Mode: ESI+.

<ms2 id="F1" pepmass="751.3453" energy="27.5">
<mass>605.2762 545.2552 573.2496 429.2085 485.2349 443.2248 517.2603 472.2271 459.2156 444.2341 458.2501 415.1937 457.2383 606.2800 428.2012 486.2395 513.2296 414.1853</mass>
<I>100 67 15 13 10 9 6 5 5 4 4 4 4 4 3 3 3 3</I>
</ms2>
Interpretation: No confident match or formula.

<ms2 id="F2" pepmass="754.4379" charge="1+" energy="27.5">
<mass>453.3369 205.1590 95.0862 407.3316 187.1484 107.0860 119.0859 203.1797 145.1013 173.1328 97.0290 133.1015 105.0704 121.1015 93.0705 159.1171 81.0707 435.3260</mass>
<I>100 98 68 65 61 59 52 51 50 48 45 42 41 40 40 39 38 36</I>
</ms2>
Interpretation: Ion C39H64NO13+, likely [M+NH4]+ of C39H60O13; structure open.
Peaks: m/z 81.0707 C6H9+ | m/z 93.0705 C7H9+ | m/z 95.0862 C7H11+ | m/z 97.0290 C5H5O2+ | m/z 105.0704 C8H9+ | m/z 107.0860 C8H11+ | m/z 119.0859 C9H11+ | m/z 121.1015 C9H13+ | m/z 133.1015 C10H13+ | m/z 145.1013 C11H13+ | m/z 159.1171 C12H15+ | m/z 173.1328 C13H17+ | m/z 187.1484 C14H19+ | m/z 203.1797 C15H23+ | m/z 205.1590 C14H21O+ | m/z 407.3316 C29H43O+ | m/z 435.3260 C30H43O2+ | m/z 453.3369 C30H45O3+

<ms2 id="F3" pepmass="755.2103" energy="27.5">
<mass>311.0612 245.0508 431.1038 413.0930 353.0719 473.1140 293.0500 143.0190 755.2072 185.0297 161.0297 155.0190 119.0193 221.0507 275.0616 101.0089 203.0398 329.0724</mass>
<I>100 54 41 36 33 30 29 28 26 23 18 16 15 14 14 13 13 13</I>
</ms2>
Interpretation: No annotation.

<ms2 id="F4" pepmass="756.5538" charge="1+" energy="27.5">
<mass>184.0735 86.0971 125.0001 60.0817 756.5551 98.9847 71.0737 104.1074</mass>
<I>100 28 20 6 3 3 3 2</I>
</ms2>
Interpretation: phosphatidylcholine; PC 34:3; C42H78NO8P; [M+H]+. Only the total of carbons and double bonds is known.
Peaks: m/z 60.0817 C3H10N+ | m/z 86.0971 C5H12N+ | m/z 125.0001 C2H6O4P+ | m/z 184.0735 C5H15NO4P+ | m/z 756.5551 precursor

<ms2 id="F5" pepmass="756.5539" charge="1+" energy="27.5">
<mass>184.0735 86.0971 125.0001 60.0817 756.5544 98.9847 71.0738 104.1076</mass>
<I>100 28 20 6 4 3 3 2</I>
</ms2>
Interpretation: Lipid: PC 34:3 (C42H78NO8P, [M+H]+). Sum composition; the individual chains are not resolved.
Peaks: m/z 60.0817 C3H10N+ | m/z 86.0971 C5H12N+ | m/z 125.0001 C2H6O4P+ | m/z 184.0735 C5H15NO4P+ | m/z 756.5544 precursor

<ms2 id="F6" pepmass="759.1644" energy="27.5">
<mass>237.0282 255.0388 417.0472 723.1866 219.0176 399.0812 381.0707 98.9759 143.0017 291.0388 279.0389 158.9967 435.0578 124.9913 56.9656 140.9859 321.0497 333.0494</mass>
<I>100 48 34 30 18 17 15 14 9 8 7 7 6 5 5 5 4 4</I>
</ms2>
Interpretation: No annotation.

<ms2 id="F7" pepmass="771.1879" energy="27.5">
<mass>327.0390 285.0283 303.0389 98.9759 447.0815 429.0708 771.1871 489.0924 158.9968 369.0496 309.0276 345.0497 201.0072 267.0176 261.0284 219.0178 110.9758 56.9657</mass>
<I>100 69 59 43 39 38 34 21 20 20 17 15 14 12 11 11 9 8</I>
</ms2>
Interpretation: Unknown.

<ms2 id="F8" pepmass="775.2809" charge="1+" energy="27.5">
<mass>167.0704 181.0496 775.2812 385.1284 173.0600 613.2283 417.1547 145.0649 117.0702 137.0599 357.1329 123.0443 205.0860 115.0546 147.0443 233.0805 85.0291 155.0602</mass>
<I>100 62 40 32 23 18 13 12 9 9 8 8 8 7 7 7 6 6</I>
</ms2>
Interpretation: The ion is C38H47O17+.
Peaks: m/z 85.0291 C4H5O2+ | m/z 115.0546 C9H7+ | m/z 117.0702 C9H9+ | m/z 123.0443 C7H7O2+ | m/z 137.0599 C8H9O2+ | m/z 145.0649 C10H9O+ | m/z 147.0443 C9H7O2+ | m/z 167.0704 C9H11O3+ | m/z 173.0600 C11H9O2+ | m/z 181.0496 C9H9O4+ | m/z 205.0860 C12H13O3+ | m/z 233.0805 C13H13O4+ | m/z 385.1284 C21H21O7+ | m/z 417.1547 C22H25O8+ | m/z 613.2283 C32H37O12+ | m/z 775.2812 precursor

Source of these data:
Organism listed for the study: Forsythia viridissima
Acquired on: Q Exactive
Project: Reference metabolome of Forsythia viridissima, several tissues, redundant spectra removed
